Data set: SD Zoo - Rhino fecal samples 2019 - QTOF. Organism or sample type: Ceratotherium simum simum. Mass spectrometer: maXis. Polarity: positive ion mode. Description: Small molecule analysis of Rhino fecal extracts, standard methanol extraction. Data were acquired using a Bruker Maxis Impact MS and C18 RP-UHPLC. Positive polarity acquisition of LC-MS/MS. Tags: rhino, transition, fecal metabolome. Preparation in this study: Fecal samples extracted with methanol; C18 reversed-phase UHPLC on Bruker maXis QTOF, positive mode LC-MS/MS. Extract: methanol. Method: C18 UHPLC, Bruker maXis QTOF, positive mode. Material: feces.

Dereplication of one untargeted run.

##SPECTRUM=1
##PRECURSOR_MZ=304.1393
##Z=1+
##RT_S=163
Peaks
1) 84.043;17 C4H6NO+
2) 84.080;8 C5H10N+
3) 88.038;45 C3H6NO2+
4) 96.043;8 C5H6NO+
5) 112.072;8
6) 114.054;69 C5H8NO2+
7) 135.077;7
8) 136.057;6
9) 139.039;5 C7H7O3+
10) 146.085;4
11) 156.065;100 C7H10NO3+
12) 157.069;15
13) 166.048;7 C8H8NO3+
14) 167.032;6 C8H7O4+
15) 167.068;7
16) 174.075;14 C7H12NO4+
17) 184.061;4 C8H10NO4+
18) 202.071;33 C8H12NO5+
19) 203.076;6
20) 210.147;4
21) 213.109;4
22) 220.081;38 C8H14NO6+
23) 246.167;6
Call: Ion C13H22NO7+, likely [M+H]+ of C13H21NO7; structure open. Likely class: Carboxylic acids and derivatives.

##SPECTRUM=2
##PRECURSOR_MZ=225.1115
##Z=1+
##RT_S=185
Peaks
1) 79.054;7 C6H7+
2) 91.053;58 C7H7+
3) 93.070;5 C7H9+
4) 95.081;5
5) 105.070;16 C8H9+
6) 107.084;6 C8H11+
7) 109.062;8
8) 109.099;8
9) 117.070;10 C9H9+
10) 119.085;100 C9H11+
11) 121.101;11 C9H13+
12) 123.079;11 C8H11O+
13) 125.058;11
14) 129.070;5 C10H9+
15) 131.082;6
16) 133.100;28 C10H13+
17) 135.116;6 C10H15+
18) 137.095;48 C9H13O+
19) 138.097;7
20) 143.085;6 C11H11+
21) 147.079;8 C10H11O+
22) 161.095;16 C11H13O+
23) 163.111;9 C11H15O+
24) 165.088;8
25) 179.107;5 C11H15O2+
26) 189.090;7 C12H13O2+
Call: The ion is C12H17O4+.

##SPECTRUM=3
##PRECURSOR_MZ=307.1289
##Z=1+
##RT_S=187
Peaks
1) 67.052;7
2) 105.069;10 C8H9+
3) 122.061;11
4) 140.070;7 C7H10NO2+
5) 163.088;10
6) 177.101;7 C10H13N2O+
7) 178.087;46 C10H12NO2+
8) 182.099;7
9) 183.084;6
10) 188.071;12 C11H10NO2+
11) 189.073;8
12) 191.079;10
13) 200.107;7 C13H14NO+
14) 201.099;13
15) 202.090;18
16) 205.098;16 C11H13N2O2+
17) 215.080;7 C12H11N2O2+
18) 216.071;9
19) 216.101;10 C13H14NO2+
20) 219.114;16 C12H15N2O2+
21) 220.093;19
22) 226.086;14 C14H12NO2+
23) 229.095;18 C13H13N2O2+
24) 230.080;16 C13H12NO3+
25) 234.109;8
26) 237.123;7 C12H17N2O3+
27) 243.112;7 C14H15N2O2+
28) 244.093;15
29) 247.110;45
30) 248.109;7
31) 261.127;7
32) 265.117;42 C13H17N2O4+
33) 289.118;46 C15H17N2O4+
34) 290.124;21
35) 291.171;6
36) 307.129;100 C15H19N2O5+ (precursor)
Call: The ion is C15H19N2O5+.

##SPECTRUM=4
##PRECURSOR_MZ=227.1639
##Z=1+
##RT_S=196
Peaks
1) 67.053;4 C5H7+
2) 79.053;12 C6H7+
3) 81.069;17 C6H9+
4) 91.053;19 C7H7+
5) 93.068;23
6) 95.085;28 C7H11+
7) 105.069;9 C8H9+
8) 106.063;5
9) 107.049;10 C7H7O+
10) 107.084;100 C8H11+
11) 108.088;15
12) 109.100;27 C8H13+
13) 111.080;9 C7H11O+
14) 119.086;10 C9H11+
15) 121.026;4
16) 121.100;49 C9H13+
17) 122.105;11
18) 123.079;8 C8H11O+
19) 125.057;7
20) 125.096;12 C8H13O+
21) 133.100;8 C10H13+
22) 135.080;7
23) 135.117;18 C10H15+
24) 137.129;6
25) 139.073;8
26) 145.099;8
27) 149.099;4
28) 150.094;14
29) 161.133;15 C12H17+
30) 163.148;42 C12H19+
31) 164.151;8
32) 173.135;5
Call: Ion C13H23O3+, likely [M+H]+ of C13H22O3; structure open.

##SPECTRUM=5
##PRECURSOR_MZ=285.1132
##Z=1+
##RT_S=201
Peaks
1) 91.053;11 C7H7+
2) 103.055;8 C8H7+
3) 105.071;8 C8H9+
4) 107.048;52 C7H7O+
5) 123.045;6
6) 131.047;15
7) 132.053;9
8) 145.065;28 C10H9O+
9) 147.080;7 C10H11O+
10) 155.062;10
11) 157.063;7
12) 169.064;10 C12H9O+
13) 173.058;7 C11H9O2+
14) 178.076;22
15) 179.086;42 C14H11+
16) 181.065;12 C13H9O+
17) 182.073;17
18) 195.079;13 C14H11O+
19) 203.083;7 C16H11+
20) 206.075;7
21) 207.076;16
22) 208.085;8
23) 210.068;53
24) 211.072;12
25) 215.125;34
26) 221.095;21 C16H13O+
27) 223.073;7 C15H11O2+
28) 224.086;7
29) 225.091;100 C15H13O2+
30) 226.095;10
31) 237.082;8
32) 239.110;13
33) 247.074;7
34) 249.090;16 C17H13O2+
35) 267.099;26 C17H15O3+
36) 283.202;7
Call: Ion C17H17O4+, likely [M+H]+ of C17H16O4; structure open.

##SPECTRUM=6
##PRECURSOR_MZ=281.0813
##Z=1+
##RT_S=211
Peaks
1) 107.048;12 C7H7O+
2) 115.053;7 C9H7+
3) 144.056;32
4) 145.063;7
5) 165.070;13 C13H9+
6) 166.075;12
7) 179.086;9 C14H11+
8) 181.065;10 C13H9O+
9) 181.100;10 C14H13+
10) 189.069;32 C15H9+
11) 190.076;22
12) 191.084;61 C15H11+
13) 192.091;8
14) 194.075;19
15) 195.078;6
16) 201.072;15
17) 202.076;8
18) 205.064;13 C15H9O+
19) 206.069;7
20) 207.080;29 C15H11O+
21) 209.096;19 C15H13O+
22) 217.064;8 C16H9O+
23) 218.075;37
24) 219.079;100 C16H11O+
25) 220.088;21
26) 221.061;11
27) 223.074;8 C15H11O2+
28) 229.076;18
29) 230.080;6
30) 234.068;10
31) 235.076;30 C16H11O2+
32) 236.080;15
33) 237.091;42 C16H13O2+
34) 238.095;9
35) 247.077;6
36) 263.070;50 C17H11O3+
Call: Ion C17H13O4+, likely [M+H]+ of C17H12O4; structure open. Likely class: Naphthalenes.

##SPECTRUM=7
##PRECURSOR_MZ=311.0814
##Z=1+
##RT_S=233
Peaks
1) 92.049;15 C6H6N+
2) 108.044;41 C6H6NO+
3) 141.053;5 C7H9O3+
4) 154.061;11 C6H8N3O2+
5) 155.068;7
6) 156.011;37 C6H6NO2S+
7) 156.076;100 C6H10N3O2+
8) 157.079;7
9) 173.058;8
10) 218.022;9 C6H8N3O4S+
11) 230.080;5
12) 245.103;10 C12H13N4O2+
13) 311.081;14 C12H15N4O4S+ (precursor)
Call: The ion is C12H15N4O4S+. Likely class: Benzene and substituted derivatives.

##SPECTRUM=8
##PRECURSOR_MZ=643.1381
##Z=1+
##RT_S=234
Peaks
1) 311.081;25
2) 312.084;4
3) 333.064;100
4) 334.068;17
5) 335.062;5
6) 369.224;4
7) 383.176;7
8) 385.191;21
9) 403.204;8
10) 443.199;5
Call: The ion is C24H28N8NaO8S2+. Likely class: Benzene and substituted derivatives.

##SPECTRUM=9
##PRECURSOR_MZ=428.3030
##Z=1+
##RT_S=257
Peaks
1) 118.086;100 C5H12NO2+
2) 119.090;13
3) 121.100;5 C9H13+
4) 126.090;17 C7H12NO+
5) 144.101;33 C7H14NO2+
6) 146.081;5 C6H12NO3+
7) 186.148;11 C10H20NO2+
8) 224.164;4 C13H22NO2+
9) 242.175;15 C13H24NO3+
10) 383.175;4
11) 408.277;5
12) 411.321;6
13) 428.300;10 C23H42NO6+ (precursor)
Call: The ion is C23H42NO6+.

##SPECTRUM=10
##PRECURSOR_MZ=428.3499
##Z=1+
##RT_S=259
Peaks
1) 114.091;12 C6H12NO+
2) 118.085;17 C5H12NO2+
3) 126.092;4 C7H12NO+
4) 143.117;6 C7H15N2O+
5) 144.102;14 C7H14NO2+
6) 171.148;6 C9H19N2O+
7) 280.228;9 C17H30NO2+
8) 284.223;4 C16H30NO3+
9) 298.239;100
10) 299.242;22
11) 410.340;9 C23H44N3O3+
12) 411.323;54 C23H43N2O4+
13) 412.325;11
14) 428.349;48 C23H46N3O4+ (precursor)
Call: Ion formula probably C23H46N3O4+.
Candidates for C23H45N3O4 [M+H]+, with the chance of each: CC(=O)NCCCCNCCCNC(=O)CCCCCCCCCCCCC(=O)O (in silico): 18%; something else: 82%

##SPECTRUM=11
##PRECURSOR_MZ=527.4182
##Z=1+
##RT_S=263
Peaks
1) 99.091;1 C5H11N2+
2) 100.075;28 C5H10NO+
3) 101.079;2
4) 112.111;3 C7H14N+
5) 123.042;2
6) 154.126;2
7) 171.150;34 C9H19N2O+
8) 172.152;4
9) 259.084;2
10) 287.244;4 C14H31N4O2+
11) 298.239;23 C17H32NO3+
12) 299.242;3
13) 311.271;3
14) 369.311;4
15) 411.322;3 C23H43N2O4+
16) 412.329;2
17) 418.101;2
18) 428.348;2 C23H46N3O4+
19) 467.399;2
20) 509.408;5 C28H53N4O4+
21) 510.403;4
22) 525.324;2
23) 525.439;2
24) 527.419;100 C28H55N4O5+ (precursor)
Call: Ion C28H55N4O5+, likely [M+H]+ of C28H54N4O5; structure open. Likely class: Fatty Acyls.

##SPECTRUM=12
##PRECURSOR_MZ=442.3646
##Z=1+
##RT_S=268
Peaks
1) 128.106;15 C7H14NO+
2) 157.132;7 C8H17N2O+
3) 185.165;7 C10H21N2O+
4) 202.190;7 C10H24N3O+
5) 280.228;7 C17H30NO2+
6) 298.239;100 C17H32NO3+
7) 299.242;21
8) 369.313;6
9) 424.358;6
10) 425.339;54 C24H45N2O4+
11) 426.343;15
12) 442.365;68 C24H48N3O4+ (precursor)
Call: Ion C24H48N3O4+, likely [M+H]+ of C24H47N3O4; structure open. Likely class: Fatty Acyls.
